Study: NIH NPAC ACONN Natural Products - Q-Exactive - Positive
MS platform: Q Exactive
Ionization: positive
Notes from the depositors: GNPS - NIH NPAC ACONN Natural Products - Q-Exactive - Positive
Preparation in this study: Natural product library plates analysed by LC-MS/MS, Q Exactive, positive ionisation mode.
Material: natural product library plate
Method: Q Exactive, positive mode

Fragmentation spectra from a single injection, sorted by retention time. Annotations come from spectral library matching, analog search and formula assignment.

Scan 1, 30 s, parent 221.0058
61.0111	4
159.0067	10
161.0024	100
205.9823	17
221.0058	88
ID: No confident match or formula.

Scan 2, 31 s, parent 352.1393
85.0284	7	C4H5O2+
103.0392	12	C4H7O3+
119.0677	6
122.0601	13	C7H8NO+
146.0598	10	C9H8NO+
160.0753	10	C10H10NO+
178.0866	29	C10H12NO2+
188.0705	100	C11H10NO2+
191.2463	4
206.0812	59	C11H12NO3+
352.1390	43	C17H22NO7+ (precursor)
ID: Tentative composition C17H22NO7+.

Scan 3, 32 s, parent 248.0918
78.0136	2
146.0601	4	C9H8NO+
147.0440	34	C9H7O2+
169.9491	2
170.9572	2
172.0756	4	C11H10NO+ (C2H4O3 lost)
185.9645	2
187.9297	3
187.9598	10
202.0862	51	C12H12NO2+ (CH2O2 lost)
248.0918	100	C13H14NO4+ (precursor)
ID: Likely formula C13H13NO4 ([M+H]+, ion C13H14NO4+).
Possible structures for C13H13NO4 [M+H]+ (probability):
- 0.31 2-(1,3-dioxoisoindol-2-yl)-3-methylbutanoic acid, CC(C)C(C(=O)O)N1C(=O)c2ccccc2C1=O
- 0.69 other

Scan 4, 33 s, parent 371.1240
147.0440	21	C9H7O2+ coumaroyl acylium
202.0862	33	C12H12NO2+
248.0918	100	C13H14NO4+
ID: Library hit: O=C(C=Cc1ccc(O)cc1)NC(CC[n+]1cccc(C(=O)O)c1)C(=O)O; C19H19N2O6; [M]+.

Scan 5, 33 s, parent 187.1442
72.0446	9	C3H6NO+
86.0964	73	C5H12N+
128.1068	86	C7H14NO+ (C2H5NO lost)
145.1334	100	C7H17N2O+ (C2H2O lost)
187.1439	18	C9H19N2O2+ (precursor)
ID: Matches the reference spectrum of N-(5-acetamidopentyl)acetamide. Formula C9H18N2O2, ion [M+H]+, structure CC(=O)NCCCCCNC(C)=O.

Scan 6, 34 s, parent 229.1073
139.0753	5	C8H11O2+ (C3H6O3 lost)
141.0182	4
149.0597	19	C9H9O2+ (C2H8O3 lost)
153.0545	6	C8H9O3+ (C3H8O2 lost)
165.0910	5	C10H13O2+ (CH2O2 + H2O lost)
167.0703	100	C9H11O3+ (C2H6O2 lost)
193.0859	15	C11H13O3+ (2 H2O lost)
ID: Likely formula C11H16O5 ([M+H]+, ion C11H17O5+).
Possible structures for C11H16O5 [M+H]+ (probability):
- 0.15 chlamydospordiol, COc1cc(=O)oc(C(C)C(C)O)c1CO
- 0.03 COc1cc(=O)oc(C)c1C(O)CC(C)O (in silico)
- 0.82 other

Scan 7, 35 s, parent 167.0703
55.0183	2	C3H3O+
57.0340	1	C3H5O+
67.0546	2	C5H7+
68.9974	1	C3HO2+ (C6H10O lost)
79.0544	20	C6H7+ (C3H4O3 lost)
81.0700	4	C6H9+ (C3H2O3 lost)
85.0285	1	C4H5O2+ (C5H6O lost)
88.9526	3
91.0542	6	C7H7+ (C2H4O3 lost)
93.0335	2	C6H5O+ (C3H6O2 lost)
93.0699	2	C7H9+ (C2H2O3 lost)
95.0491	4	C6H7O+ (C3H4O2 lost)
97.0648	2	C6H9O+ (C3H2O2 lost)
105.0446	1
106.0413	4	C7H6O+•
107.0491	11	C7H7O+ (C2H4O2 lost)
108.0569	1
109.0648	2	C7H9O+ (C2H2O2 lost)
111.0804	9	C7H11O+ (C2O2 lost)
119.0491	1	C8H7O+ (CH4O2 lost)
121.0647	8	C8H9O+ (CH2O2 lost)
124.0518	3	C7H8O2+•
125.0597	6	C7H9O2+ (C2H2O lost)
134.0361	1
135.0440	5	C8H7O2+ (CH4O lost)
139.0753	11	C8H11O2+ (CO lost)
149.0597	16	C9H9O2+ (H2O lost)
167.0702	100	C9H11O3+ (precursor)
ID: Composition C9H11O3+; not identified further. May be an in-source fragment of 6.

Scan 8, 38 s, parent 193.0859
69.0702	15	C5H9+
79.0544	3	C6H7+
91.0542	5	C7H7+
93.0700	3	C7H9+
105.0699	26	C8H9+ (C3H4O3 lost)
107.0854	5	C8H11+ (C3H2O3 lost)
119.0853	3	C9H11+ (C2H2O3 lost)
121.0646	2	C8H9O+ (C3H4O2 lost)
123.0804	6	C8H11O+ (C3H2O2 lost)
133.0284	33	C8H5O2+ (C3H8O lost)
133.0648	22	C9H9O+ (C2H4O2 lost)
133.1010	5
135.0804	3	C9H11O+ (C2H2O2 lost)
137.0597	11	C8H9O2+ (C3H4O lost)
137.0961	16	C9H13O+ (C2O2 lost)
147.0807	5	C10H11O+ (CH2O2 lost)
147.1168	17
149.0598	4	C9H9O2+ (C2H4O lost)
150.0676	3
151.0754	18	C9H11O2+ (C2H2O lost)
161.0598	27	C10H9O2+ (CH4O lost)
165.0546	7	C9H9O3+ (C2H4 lost)
165.0910	47	C10H13O2+ (CO lost)
175.0752	3	C11H11O2+ (H2O lost)
175.1118	5
178.0259	15
179.0703	33	C10H11O3+ (CH2 lost)
193.0858	100	C11H13O3+ (precursor)
ID: Composition C11H13O3+; not identified further.
